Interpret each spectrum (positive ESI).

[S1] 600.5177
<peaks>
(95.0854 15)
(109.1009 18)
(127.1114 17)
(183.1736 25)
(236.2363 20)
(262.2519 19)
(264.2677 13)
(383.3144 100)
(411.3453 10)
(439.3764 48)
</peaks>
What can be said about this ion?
[M+NH4]+ of TG 32:0, C35H66O6 (rule-based lipid annotation). Retention 3642 s.
Peaks:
  m/z 439.3764 C27H51O4+
  m/z 411.3453 C25H47O4+
  m/z 383.3144 C23H43O4+
  m/z 264.2677 C18H34N+
  m/z 262.2519 C18H32N+
  m/z 236.2363 C16H30N+
  m/z 183.1736 C12H23O+
  m/z 127.1114 C8H15O+
  m/z 109.1009 C8H13+
  m/z 95.0854 C7H11+

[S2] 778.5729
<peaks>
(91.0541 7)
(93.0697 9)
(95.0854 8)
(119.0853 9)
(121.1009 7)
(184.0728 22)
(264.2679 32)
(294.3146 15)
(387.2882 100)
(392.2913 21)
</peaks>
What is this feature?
Composition C45H81NO7P+; not identified further. Likely class: Glycerophospholipids. Estimated probability 0.99. Retention 3649 s.
Peaks:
  m/z 387.2882 C25H39O3+
  m/z 294.3146 C20H40N+
  m/z 264.2679 C18H34N+
  m/z 184.0728 C5H15NO4P+
  m/z 121.1009 C9H13+
  m/z 119.0853 C9H11+
  m/z 95.0854 C7H11+
  m/z 93.0697 C7H9+
  m/z 91.0541 C7H7+

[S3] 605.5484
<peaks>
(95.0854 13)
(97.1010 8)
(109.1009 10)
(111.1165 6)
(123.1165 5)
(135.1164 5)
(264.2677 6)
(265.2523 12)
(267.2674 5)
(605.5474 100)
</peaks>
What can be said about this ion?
Likely formula C39H74O5 ([M+H-H2O]+, ion C39H73O4+). Likely class: Glycerolipids. Estimated probability 0.94. Retention 3652 s.
Peaks:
  m/z 605.5474 C39H73O4+ precursor
  m/z 267.2674 C18H35O+
  m/z 265.2523 C18H33O+
  m/z 135.1164 C10H15+
  m/z 123.1165 C9H15+
  m/z 111.1165 C8H15+
  m/z 109.1009 C8H13+
  m/z 97.1010 C7H13+
  m/z 95.0854 C7H11+

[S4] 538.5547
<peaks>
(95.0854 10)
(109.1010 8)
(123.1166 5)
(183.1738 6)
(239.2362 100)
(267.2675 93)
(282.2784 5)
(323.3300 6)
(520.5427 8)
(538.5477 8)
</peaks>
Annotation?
Composition C35H72NO2+; not identified further. Estimated probability 0.93. Retention 3664 s.
Peaks:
  m/z 520.5427 C35H70NO+
  m/z 323.3300 C22H43O+
  m/z 282.2784 C18H36NO+
  m/z 267.2675 C18H35O+
  m/z 239.2362 C16H31O+
  m/z 183.1738 C12H23O+
  m/z 123.1166 C9H15+
  m/z 109.1010 C8H13+
  m/z 95.0854 C7H11+

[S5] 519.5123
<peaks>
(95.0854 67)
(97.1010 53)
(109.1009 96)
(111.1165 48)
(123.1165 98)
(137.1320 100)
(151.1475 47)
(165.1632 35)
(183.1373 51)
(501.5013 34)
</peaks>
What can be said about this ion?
Tentative composition C35H67O2+. Estimated probability 0.81. Retention 3665 s.
Peaks:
  m/z 501.5013 C35H65O+
  m/z 183.1373 C11H19O2+
  m/z 165.1632 C12H21+
  m/z 151.1475 C11H19+
  m/z 137.1320 C10H17+
  m/z 123.1165 C9H15+
  m/z 111.1165 C8H15+
  m/z 109.1009 C8H13+
  m/z 97.1010 C7H13+
  m/z 95.0854 C7H11+

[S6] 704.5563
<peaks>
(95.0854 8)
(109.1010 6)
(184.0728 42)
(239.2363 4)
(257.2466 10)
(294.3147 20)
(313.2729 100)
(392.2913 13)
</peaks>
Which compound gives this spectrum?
[M+H]+ of PE O-34:1, C39H78NO7P. Estimated probability 0.99. Retention 3676 s.
Peaks:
  m/z 392.2913 C20H43NO4P+
  m/z 313.2729 C19H37O3+
  m/z 294.3147 C20H40N+
  m/z 257.2466 C16H33O2+
  m/z 239.2363 C16H31O+
  m/z 184.0728 C5H15NO4P+
  m/z 109.1010 C8H13+
  m/z 95.0854 C7H11+

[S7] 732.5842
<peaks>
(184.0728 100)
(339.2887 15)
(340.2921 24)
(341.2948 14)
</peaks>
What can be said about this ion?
[M+H]+ of PC O-33:1, C41H82NO7P (rule-based lipid annotation). Retention 3699 s.
Peaks:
  m/z 339.2887 C21H39O3+
  m/z 184.0728 C5H15NO4P+

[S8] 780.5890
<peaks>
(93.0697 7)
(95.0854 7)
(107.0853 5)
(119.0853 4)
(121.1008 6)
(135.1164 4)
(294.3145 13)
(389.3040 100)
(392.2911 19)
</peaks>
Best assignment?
Composition C45H83NO7P+; not identified further. Likely class: Glycerophospholipids. Estimated probability 1.00. Retention 3701 s.
Peaks:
  m/z 389.3040 C25H41O3+
  m/z 294.3145 C20H40N+
  m/z 135.1164 C10H15+
  m/z 121.1008 C9H13+
  m/z 119.0853 C9H11+
  m/z 107.0853 C8H11+
  m/z 95.0854 C7H11+
  m/z 93.0697 C7H9+

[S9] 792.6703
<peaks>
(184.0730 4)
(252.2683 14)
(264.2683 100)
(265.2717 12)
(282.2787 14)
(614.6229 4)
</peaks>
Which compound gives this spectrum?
Likely formula C48H91NO8 ([M+H-H2O]+, ion C48H90NO7+). Likely class: Sphingolipids. Estimated probability 0.98. Retention 3713 s.
Peaks:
  m/z 614.6229 C42H80NO+
  m/z 282.2787 C18H36NO+
  m/z 264.2683 C18H34N+
  m/z 252.2683 C17H34N+

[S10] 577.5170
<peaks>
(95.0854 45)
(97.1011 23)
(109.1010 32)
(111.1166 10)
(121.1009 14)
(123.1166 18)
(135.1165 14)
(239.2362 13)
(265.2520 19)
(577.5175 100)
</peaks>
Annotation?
Composition C37H69O4+; not identified further. Likely class: Glycerolipids. Estimated probability 1.00. Retention 3715 s.
Peaks:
  m/z 577.5175 C37H69O4+ precursor
  m/z 265.2520 C18H33O+
  m/z 239.2362 C16H31O+
  m/z 135.1165 C10H15+
  m/z 123.1166 C9H15+
  m/z 121.1009 C9H13+
  m/z 111.1166 C8H15+
  m/z 109.1010 C8H13+
  m/z 97.1011 C7H13+
  m/z 95.0854 C7H11+

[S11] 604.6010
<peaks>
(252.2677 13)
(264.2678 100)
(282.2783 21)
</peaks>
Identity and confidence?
Level 3: Cer 18:1;O2/22:0 | C40H79NO3 | [M+H-H2O]+. Double-bond positions are not determined. Retention 3715 s.
Peaks:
  m/z 282.2783 C18H36NO+
  m/z 264.2678 C18H34N+
  m/z 252.2677 C17H34N+

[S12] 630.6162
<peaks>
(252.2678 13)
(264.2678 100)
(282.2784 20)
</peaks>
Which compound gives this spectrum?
Lipid: Cer 18:1;O2/24:1 (C42H81NO3, [M+H-H2O]+). Retention 3717 s.
Peaks:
  m/z 282.2784 C18H36NO+
  m/z 264.2678 C18H34N+
  m/z 252.2678 C17H34N+

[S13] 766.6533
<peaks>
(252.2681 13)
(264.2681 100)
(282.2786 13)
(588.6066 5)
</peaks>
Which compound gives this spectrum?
Likely formula C46H89NO8 ([M+H-H2O]+, ion C46H88NO7+). Likely class: Sphingolipids. Estimated probability 0.99. Retention 3719 s.
Peaks:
  m/z 588.6066 C40H78NO+
  m/z 282.2786 C18H36NO+
  m/z 264.2681 C18H34N+
  m/z 252.2681 C17H34N+

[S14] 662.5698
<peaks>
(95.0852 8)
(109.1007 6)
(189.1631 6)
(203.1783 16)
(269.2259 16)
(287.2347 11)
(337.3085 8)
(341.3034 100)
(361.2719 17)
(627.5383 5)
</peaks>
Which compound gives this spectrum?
Fragments are those of a diacylglycerol. Mass fits DG 18:0_20:4, C41H72O5, as [M+NH4]+. Retention 3737 s.
Peaks:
  m/z 627.5383 C41H71O4+
  m/z 361.2719 C23H37O3+
  m/z 341.3034 C21H41O3+
  m/z 337.3085 C22H41O2+
  m/z 287.2347 C20H31O+
  m/z 269.2259 C20H29+
  m/z 203.1783 C15H23+
  m/z 189.1631 C14H21+
  m/z 109.1007 C8H13+
  m/z 95.0852 C7H11+

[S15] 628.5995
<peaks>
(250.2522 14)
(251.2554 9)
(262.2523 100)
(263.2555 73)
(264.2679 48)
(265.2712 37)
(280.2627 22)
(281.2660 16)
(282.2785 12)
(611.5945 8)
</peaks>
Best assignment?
Cer 42:3;O2, C42H79NO3, [M+H-H2O]+; ceramide by its class-specific fragments. Retention 3762 s.
Peaks:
  m/z 282.2785 C18H36NO+
  m/z 280.2627 C18H34NO+
  m/z 264.2679 C18H34N+
  m/z 262.2523 C18H32N+
  m/z 250.2522 C17H32N+

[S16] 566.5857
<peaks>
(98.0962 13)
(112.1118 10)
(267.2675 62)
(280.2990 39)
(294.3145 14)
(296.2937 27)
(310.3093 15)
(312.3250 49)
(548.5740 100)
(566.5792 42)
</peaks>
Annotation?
Likely formula C37H75NO2 ([M+H]+, ion C37H76NO2+). Estimated probability 0.91. Retention 3789 s.
Peaks:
  m/z 566.5792 C37H76NO2+ precursor
  m/z 548.5740 C37H74NO+
  m/z 312.3250 C20H42NO+
  m/z 310.3093 C20H40NO+
  m/z 296.2937 C19H38NO+
  m/z 294.3145 C20H40N+
  m/z 280.2990 C19H38N+
  m/z 267.2675 C18H35O+
  m/z 112.1118 C7H14N+
  m/z 98.0962 C6H12N+

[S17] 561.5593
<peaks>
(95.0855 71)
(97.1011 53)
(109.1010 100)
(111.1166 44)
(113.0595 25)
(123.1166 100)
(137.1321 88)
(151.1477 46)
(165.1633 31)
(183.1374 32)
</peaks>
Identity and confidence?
Tentative composition C38H73O2+. Estimated probability 0.78. Retention 3820 s.
Peaks:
  m/z 183.1374 C11H19O2+
  m/z 165.1633 C12H21+
  m/z 151.1477 C11H19+
  m/z 137.1321 C10H17+
  m/z 123.1166 C9H15+
  m/z 113.0595 C6H9O2+
  m/z 111.1166 C8H15+
  m/z 109.1010 C8H13+
  m/z 97.1011 C7H13+
  m/z 95.0855 C7H11+

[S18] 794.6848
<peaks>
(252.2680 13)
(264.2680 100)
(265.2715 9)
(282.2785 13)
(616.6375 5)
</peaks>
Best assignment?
Likely formula C48H93NO8 ([M+H-H2O]+, ion C48H92NO7+). Likely class: Sphingolipids. Estimated probability 0.99. Retention 3826 s.
Peaks:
  m/z 616.6375 C42H82NO+
  m/z 282.2785 C18H36NO+
  m/z 264.2680 C18H34N+
  m/z 252.2680 C17H34N+

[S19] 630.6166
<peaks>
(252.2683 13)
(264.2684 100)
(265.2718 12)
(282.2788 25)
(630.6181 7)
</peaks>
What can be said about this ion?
Composition C42H80NO2+; not identified further. Estimated probability 1.00. Retention 3841 s.
Peaks:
  m/z 630.6181 C42H80NO2+ precursor
  m/z 282.2788 C18H36NO+
  m/z 264.2684 C18H34N+
  m/z 252.2683 C17H34N+

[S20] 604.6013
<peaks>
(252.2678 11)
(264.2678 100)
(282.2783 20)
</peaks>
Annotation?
Head-group and chain ions give ceramide: Cer 18:1;O2/22:0, C40H79NO3, [M+H-H2O]+. Retention 3845 s.
Peaks:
  m/z 282.2783 C18H36NO+
  m/z 264.2678 C18H34N+
  m/z 252.2678 C17H34N+

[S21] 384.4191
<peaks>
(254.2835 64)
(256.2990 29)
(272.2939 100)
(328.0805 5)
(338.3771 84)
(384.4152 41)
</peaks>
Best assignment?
Composition C25H54NO+; not identified further. Estimated probability 0.96. Retention 3884 s.
Peaks:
  m/z 384.4152 C25H54NO+ precursor
  m/z 338.3771 C23H48N+
  m/z 272.2939 C17H38NO+
  m/z 256.2990 C17H38N+
  m/z 254.2835 C17H36N+

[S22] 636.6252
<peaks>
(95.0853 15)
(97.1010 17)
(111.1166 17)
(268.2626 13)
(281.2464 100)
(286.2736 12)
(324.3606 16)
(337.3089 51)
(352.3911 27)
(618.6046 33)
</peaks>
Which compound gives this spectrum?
[M+H]+ of Cer 41:1;O2, C41H81NO3. Estimated probability 0.91. Retention 3899 s.
Peaks:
  m/z 352.3911 C24H50N+
  m/z 337.3089 C22H41O2+
  m/z 324.3606 C22H46N+
  m/z 286.2736 C17H36NO2+
  m/z 281.2464 C18H33O2+
  m/z 268.2626 C17H34NO+
  m/z 111.1166 C8H15+
  m/z 97.1010 C7H13+
  m/z 95.0853 C7H11+

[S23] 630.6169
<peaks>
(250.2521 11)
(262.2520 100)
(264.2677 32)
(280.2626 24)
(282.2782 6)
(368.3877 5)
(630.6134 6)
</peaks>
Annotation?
[M+H-H2O]+ of Cer 42:2;O2, C42H81NO3 (rule-based lipid annotation). Retention 3902 s.
Peaks:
  m/z 630.6134 C42H80NO2+ precursor
  m/z 368.3877 C24H50NO+
  m/z 282.2782 C18H36NO+
  m/z 280.2626 C18H34NO+
  m/z 264.2677 C18H34N+
  m/z 262.2520 C18H32N+
  m/z 250.2521 C17H32N+

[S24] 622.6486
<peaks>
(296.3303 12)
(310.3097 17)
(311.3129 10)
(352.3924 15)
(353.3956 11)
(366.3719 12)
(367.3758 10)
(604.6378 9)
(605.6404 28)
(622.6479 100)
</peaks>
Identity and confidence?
Composition C41H84NO2+; not identified further. Estimated probability 0.94. Retention 3945 s.
Peaks:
  m/z 622.6479 C41H84NO2+ precursor
  m/z 604.6378 C41H82NO+
  m/z 366.3719 C24H48NO+
  m/z 352.3924 C24H50N+
  m/z 310.3097 C20H40NO+
  m/z 296.3303 C20H42N+

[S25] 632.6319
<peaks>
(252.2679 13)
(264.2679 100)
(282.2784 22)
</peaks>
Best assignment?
Cer 18:1;O2/24:0, C42H83NO3, [M+H-H2O]+; ceramide by its class-specific fragments. Double-bond positions are not determined. Retention 3951 s.
Peaks:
  m/z 282.2784 C18H36NO+
  m/z 264.2679 C18H34N+
  m/z 252.2679 C17H34N+

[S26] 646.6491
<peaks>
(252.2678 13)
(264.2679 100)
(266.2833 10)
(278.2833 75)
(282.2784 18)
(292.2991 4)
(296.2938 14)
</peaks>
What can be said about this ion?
Cer 43:1;O2, C43H85NO3, [M+H-H2O]+; ceramide by its class-specific fragments. Retention 3990 s.
Peaks:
  m/z 296.2938 C19H38NO+
  m/z 292.2991 C20H38N+
  m/z 282.2784 C18H36NO+
  m/z 278.2833 C19H36N+
  m/z 266.2833 C18H36N+
  m/z 264.2679 C18H34N+
  m/z 252.2678 C17H34N+

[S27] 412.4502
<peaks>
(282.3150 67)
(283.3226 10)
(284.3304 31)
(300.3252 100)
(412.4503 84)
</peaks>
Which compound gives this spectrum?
Likely formula C27H58NO ([M]+, ion C27H58NO+). Likely class: Organonitrogen compounds. Estimated probability 0.92. Retention 4000 s.
Peaks:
  m/z 412.4503 C27H58NO+ precursor
  m/z 300.3252 C19H42NO+
  m/z 284.3304 C19H42N+
  m/z 282.3150 C19H40N+

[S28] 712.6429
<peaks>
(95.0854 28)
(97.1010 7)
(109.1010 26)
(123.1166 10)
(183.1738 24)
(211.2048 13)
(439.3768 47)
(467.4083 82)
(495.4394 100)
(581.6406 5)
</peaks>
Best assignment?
Lipid: TG 40:0 (C43H82O6, [M+NH4]+). Only the total of carbons and double bonds is known. Retention 4042 s.
Peaks:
  m/z 495.4394 C31H59O4+
  m/z 467.4083 C29H55O4+
  m/z 439.3768 C27H51O4+
  m/z 211.2048 C14H27O+
  m/z 183.1738 C12H23O+
  m/z 123.1166 C9H15+
  m/z 109.1010 C8H13+
  m/z 97.1010 C7H13+
  m/z 95.0854 C7H11+

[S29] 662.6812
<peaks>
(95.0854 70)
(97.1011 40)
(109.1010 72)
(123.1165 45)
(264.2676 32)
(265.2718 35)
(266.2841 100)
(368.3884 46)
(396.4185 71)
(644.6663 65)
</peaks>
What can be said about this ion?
Composition C44H88NO2+; not identified further. Estimated probability 0.95. Retention 4053 s.
Peaks:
  m/z 644.6663 C44H86NO+
  m/z 396.4185 C26H54NO+
  m/z 368.3884 C24H50NO+
  m/z 266.2841 C18H36N+
  m/z 264.2676 C18H34N+
  m/z 123.1165 C9H15+
  m/z 109.1010 C8H13+
  m/z 97.1011 C7H13+
  m/z 95.0854 C7H11+

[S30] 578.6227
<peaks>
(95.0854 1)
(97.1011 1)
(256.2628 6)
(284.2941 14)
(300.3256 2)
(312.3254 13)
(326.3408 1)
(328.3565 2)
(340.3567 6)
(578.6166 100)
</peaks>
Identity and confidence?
Likely formula C39H79NO ([M+H]+, ion C39H80NO+). Estimated probability 0.91. Retention 4056 s.
Peaks:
  m/z 578.6166 C39H80NO+ precursor
  m/z 340.3567 C22H46NO+
  m/z 328.3565 C21H46NO+
  m/z 326.3408 C21H44NO+
  m/z 312.3254 C20H42NO+
  m/z 300.3256 C19H42NO+
  m/z 284.2941 C18H38NO+
  m/z 256.2628 C16H34NO+
  m/z 97.1011 C7H13+
  m/z 95.0854 C7H11+
Structure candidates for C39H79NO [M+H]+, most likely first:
  nonatriacontanamide, CCCCCCCCCCCCCCCCCCCCCCCCCCCCCCCCCCCCCCC(N)=O (0.09)
  N-octadecylhenicosanamide, CCCCCCCCCCCCCCCCCCCCC(=O)NCCCCCCCCCCCCCCCCCC (0.06)
  CCCCCCCCCCCCCCCCCCCCCC(=O)NCCCCCCCCCCCCCCCCC (in silico) (0.04)
  CCCCCCCCCCCCCCCCCCCNC(=O)CCCCCCCCCCCCCCCCCCC (in silico) (0.04)
  something else (0.77)

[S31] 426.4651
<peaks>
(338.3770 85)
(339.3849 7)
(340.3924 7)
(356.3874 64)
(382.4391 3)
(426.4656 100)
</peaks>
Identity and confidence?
Composition C28H60NO+; not identified further. Likely class: Organonitrogen compounds. Estimated probability 0.98. Retention 4081 s.
Peaks:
  m/z 426.4656 C28H60NO+ precursor
  m/z 382.4391 C26H56N+
  m/z 356.3874 C23H50NO+
  m/z 340.3924 C23H50N+
  m/z 338.3770 C23H48N+

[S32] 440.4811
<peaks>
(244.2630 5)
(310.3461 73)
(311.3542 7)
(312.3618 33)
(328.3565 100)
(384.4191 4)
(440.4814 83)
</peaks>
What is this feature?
Composition C29H62NO+; not identified further. Estimated probability 1.00. Retention 4111 s.
Peaks:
  m/z 440.4814 C29H62NO+ precursor
  m/z 384.4191 C25H54NO+
  m/z 328.3565 C21H46NO+
  m/z 312.3618 C21H46N+
  m/z 310.3461 C21H44N+
  m/z 244.2630 C15H34NO+

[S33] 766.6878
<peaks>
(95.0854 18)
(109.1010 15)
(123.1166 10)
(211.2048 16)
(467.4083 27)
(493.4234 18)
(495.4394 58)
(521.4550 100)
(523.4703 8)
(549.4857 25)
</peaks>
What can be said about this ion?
Lipid: TG 44:1 (C47H88O6, [M+NH4]+). Retention 4115 s.
Peaks:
  m/z 549.4857 C35H65O4+
  m/z 523.4703 C33H63O4+
  m/z 521.4550 C33H61O4+
  m/z 495.4394 C31H59O4+
  m/z 493.4234 C31H57O4+
  m/z 467.4083 C29H55O4+
  m/z 211.2048 C14H27O+
  m/z 123.1166 C9H15+
  m/z 109.1010 C8H13+
  m/z 95.0854 C7H11+

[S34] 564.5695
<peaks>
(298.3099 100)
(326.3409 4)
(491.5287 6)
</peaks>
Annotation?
Composition C37H74NO2+; not identified further. Estimated probability 0.98. Retention 4116 s.
Peaks:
  m/z 326.3409 C21H44NO+
  m/z 298.3099 C19H40NO+

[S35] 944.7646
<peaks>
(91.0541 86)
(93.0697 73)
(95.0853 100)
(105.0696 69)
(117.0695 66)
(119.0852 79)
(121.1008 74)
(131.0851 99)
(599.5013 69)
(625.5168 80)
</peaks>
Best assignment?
Level 3: TG 58:10 | C61H98O6 | [M+NH4]+. Retention 4137 s.
Peaks:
  m/z 625.5168 C41H69O4+
  m/z 599.5013 C39H67O4+
  m/z 131.0851 C10H11+
  m/z 121.1008 C9H13+
  m/z 119.0852 C9H11+
  m/z 117.0695 C9H9+
  m/z 105.0696 C8H9+
  m/z 95.0853 C7H11+
  m/z 93.0697 C7H9+
  m/z 91.0541 C7H7+

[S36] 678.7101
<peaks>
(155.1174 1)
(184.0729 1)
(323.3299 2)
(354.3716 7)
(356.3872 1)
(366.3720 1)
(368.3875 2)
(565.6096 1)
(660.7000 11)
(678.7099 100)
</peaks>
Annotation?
Composition C45H92NO2+; not identified further. Estimated probability 0.94. Retention 4144 s.
Peaks:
  m/z 678.7099 C45H92NO2+ precursor
  m/z 660.7000 C45H90NO+
  m/z 368.3875 C24H50NO+
  m/z 366.3720 C24H48NO+
  m/z 356.3872 C23H50NO+
  m/z 354.3716 C23H48NO+
  m/z 323.3299 C22H43O+

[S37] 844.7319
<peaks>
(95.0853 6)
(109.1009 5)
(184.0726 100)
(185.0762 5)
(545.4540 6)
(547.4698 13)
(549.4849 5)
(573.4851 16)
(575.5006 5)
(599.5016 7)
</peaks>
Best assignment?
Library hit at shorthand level: TG 50:4 | C53H94O6 | [M+NH4]+. Retention 4145 s.
Peaks:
  m/z 599.5016 C39H67O4+
  m/z 575.5006 C37H67O4+
  m/z 573.4851 C37H65O4+
  m/z 549.4849 C35H65O4+
  m/z 547.4698 C35H63O4+
  m/z 545.4540 C35H61O4+
  m/z 109.1009 C8H13+
  m/z 95.0853 C7H11+

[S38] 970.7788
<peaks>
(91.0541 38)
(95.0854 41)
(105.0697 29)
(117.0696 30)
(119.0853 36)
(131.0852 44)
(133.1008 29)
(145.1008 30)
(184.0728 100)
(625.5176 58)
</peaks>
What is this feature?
triacylglycerol; TG 60:11; C63H100O6; [M+NH4]+. Retention 4151 s.
Peaks:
  m/z 625.5176 C41H69O4+
  m/z 145.1008 C11H13+
  m/z 133.1008 C10H13+
  m/z 131.0852 C10H11+
  m/z 119.0853 C9H11+
  m/z 117.0696 C9H9+
  m/z 105.0697 C8H9+
  m/z 95.0854 C7H11+
  m/z 91.0541 C7H7+

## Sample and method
Sample origin: Homo sapiens
Mass spectrometer: LTQ Orbitrap Velos
Sample: material: primary lung fibroblasts; treatment: icMERS-CoV infection; time: 24 h; method: lipidomics LC-MS/MS, HSST3 column, positive mode
Dataset: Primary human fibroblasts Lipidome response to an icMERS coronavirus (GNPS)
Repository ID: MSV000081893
